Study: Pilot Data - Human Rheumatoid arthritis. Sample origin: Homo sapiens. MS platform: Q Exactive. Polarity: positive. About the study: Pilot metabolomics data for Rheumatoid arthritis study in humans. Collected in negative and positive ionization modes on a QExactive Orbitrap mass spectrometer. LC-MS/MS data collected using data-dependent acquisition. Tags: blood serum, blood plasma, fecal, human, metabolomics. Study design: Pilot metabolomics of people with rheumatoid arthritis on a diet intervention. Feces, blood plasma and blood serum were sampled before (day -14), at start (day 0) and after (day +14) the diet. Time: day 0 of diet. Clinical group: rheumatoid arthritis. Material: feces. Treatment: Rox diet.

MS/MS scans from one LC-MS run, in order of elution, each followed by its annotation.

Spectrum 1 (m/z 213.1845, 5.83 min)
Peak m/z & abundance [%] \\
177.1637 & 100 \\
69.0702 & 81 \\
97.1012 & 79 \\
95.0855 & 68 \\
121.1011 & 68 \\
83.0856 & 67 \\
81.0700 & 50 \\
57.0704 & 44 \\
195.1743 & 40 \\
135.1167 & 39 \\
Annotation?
Composition C13H25O2+; not identified further.
Candidates, with the chance of each: 13-Hydroxytridecanoic acid, O=C(O)CCCCCCCCCCCCO as [M+H-H2O]+ 0.04; delta-Tridecalactone, CCCCCCCCC1CCCC(=O)O1 as [M+H]+ 0.04; 8-hydroxytridecanoic acid, CCCCCC(O)CCCCCCC(=O)O as [M+H-H2O]+ 0.03; none of these 0.89
Peaks: 195.1743 = C13H23O+ (H2O lost); 177.1637 = C13H21+ (2 H2O lost); 135.1167 = C10H15+ (C3H10O2 lost); 97.1012 = C7H13+; 95.0855 = C7H11+; 83.0856 = C6H11+; 81.0700 = C6H9+; 69.0702 = C5H9+; 57.0704 = C4H9+

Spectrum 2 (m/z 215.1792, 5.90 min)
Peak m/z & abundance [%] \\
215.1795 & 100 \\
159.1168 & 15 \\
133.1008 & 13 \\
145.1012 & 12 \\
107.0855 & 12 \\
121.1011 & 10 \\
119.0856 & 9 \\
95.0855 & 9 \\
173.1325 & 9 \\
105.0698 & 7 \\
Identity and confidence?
Composition C16H23+; not identified further.
Peaks: 215.1795 = C16H23+ (precursor); 173.1325 = C13H17+ (C3H6 lost); 159.1168 = C12H15+ (C4H8 lost); 145.1012 = C11H13+ (C5H10 lost); 133.1008 = C10H13+ (C6H10 lost); 121.1011 = C9H13+ (C7H10 lost); 119.0856 = C9H11+ (C7H12 lost); 107.0855 = C8H11+; 105.0698 = C8H9+; 95.0855 = C7H11+

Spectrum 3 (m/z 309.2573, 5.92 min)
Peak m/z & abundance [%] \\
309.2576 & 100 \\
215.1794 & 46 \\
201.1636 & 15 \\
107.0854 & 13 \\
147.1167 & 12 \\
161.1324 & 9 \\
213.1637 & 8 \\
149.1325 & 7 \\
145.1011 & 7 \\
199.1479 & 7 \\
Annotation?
Best ion formula, uncertain: C23H33+.
Peaks: 309.2576 = C23H33+ (precursor); 215.1794 = C16H23+ (C7H10 lost); 213.1637 = C16H21+ (C7H12 lost); 201.1636 = C15H21+; 199.1479 = C15H19+; 161.1324 = C12H17+; 149.1325 = C11H17+; 147.1167 = C11H15+; 145.1011 = C11H13+; 107.0854 = C8H11+

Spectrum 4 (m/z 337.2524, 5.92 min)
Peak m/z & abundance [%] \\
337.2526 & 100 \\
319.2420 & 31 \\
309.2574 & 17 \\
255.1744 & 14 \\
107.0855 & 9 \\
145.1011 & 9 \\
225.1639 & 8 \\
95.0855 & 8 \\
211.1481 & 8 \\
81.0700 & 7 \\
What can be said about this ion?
Composition C24H33O+; not identified further.
Peaks: 337.2526 = C24H33O+ (precursor); 319.2420 = C24H31+ (H2O lost); 309.2574 = C23H33+ (CO lost); 255.1744 = C18H23O+ (C6H10 lost); 225.1639 = C17H21+; 211.1481 = C16H19+; 145.1011 = C11H13+; 107.0855 = C8H11+; 95.0855 = C7H11+; 81.0700 = C6H9+

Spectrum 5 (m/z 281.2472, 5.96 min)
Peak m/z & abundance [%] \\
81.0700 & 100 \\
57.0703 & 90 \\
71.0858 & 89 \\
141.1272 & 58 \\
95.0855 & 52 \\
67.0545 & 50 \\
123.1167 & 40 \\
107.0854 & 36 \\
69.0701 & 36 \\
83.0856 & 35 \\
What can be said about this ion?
Composition C18H33O2+; not identified further. Likely class: Fatty Acyls.
Peaks: 141.1272 = C9H17O+; 123.1167 = C9H15+; 107.0854 = C8H11+; 95.0855 = C7H11+; 83.0856 = C6H11+; 81.0700 = C6H9+; 71.0858 = C5H11+; 69.0701 = C5H9+; 67.0545 = C5H7+; 57.0703 = C4H9+

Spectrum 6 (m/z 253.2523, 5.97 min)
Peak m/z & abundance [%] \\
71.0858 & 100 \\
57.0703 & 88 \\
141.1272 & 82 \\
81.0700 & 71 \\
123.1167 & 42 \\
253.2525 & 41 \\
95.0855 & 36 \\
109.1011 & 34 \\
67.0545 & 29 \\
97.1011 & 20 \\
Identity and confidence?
Composition C17H33O+; not identified further. Likely class: Fatty Acyls.
Peaks: 253.2525 = C17H33O+ (precursor); 141.1272 = C9H17O+; 123.1167 = C9H15+; 109.1011 = C8H13+; 97.1011 = C7H13+; 95.0855 = C7H11+; 81.0700 = C6H9+; 71.0858 = C5H11+; 67.0545 = C5H7+; 57.0703 = C4H9+

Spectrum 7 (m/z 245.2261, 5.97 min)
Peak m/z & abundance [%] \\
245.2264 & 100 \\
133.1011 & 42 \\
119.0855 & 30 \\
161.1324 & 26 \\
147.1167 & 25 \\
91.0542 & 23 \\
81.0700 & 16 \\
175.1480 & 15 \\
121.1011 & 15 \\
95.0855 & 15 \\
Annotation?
Composition C18H29+; not identified further.
Peaks: 245.2264 = C18H29+ (precursor); 175.1480 = C13H19+ (C5H10 lost); 161.1324 = C12H17+ (C6H12 lost); 147.1167 = C11H15+ (C7H14 lost); 133.1011 = C10H13+; 121.1011 = C9H13+; 119.0855 = C9H11+; 95.0855 = C7H11+; 91.0542 = C7H7+; 81.0700 = C6H9+

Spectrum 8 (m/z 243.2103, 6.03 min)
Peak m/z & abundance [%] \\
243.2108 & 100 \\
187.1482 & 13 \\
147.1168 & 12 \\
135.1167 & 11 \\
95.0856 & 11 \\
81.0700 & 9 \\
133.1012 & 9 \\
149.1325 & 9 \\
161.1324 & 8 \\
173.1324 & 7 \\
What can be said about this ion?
Composition C18H27+; not identified further.
Peaks: 243.2108 = C18H27+ (precursor); 187.1482 = C14H19+ (C4H8 lost); 173.1324 = C13H17+ (C5H10 lost); 161.1324 = C12H17+ (C6H10 lost); 149.1325 = C11H17+ (C7H10 lost); 147.1168 = C11H15+ (C7H12 lost); 135.1167 = C10H15+; 133.1012 = C10H13+; 95.0856 = C7H11+; 81.0700 = C6H9+
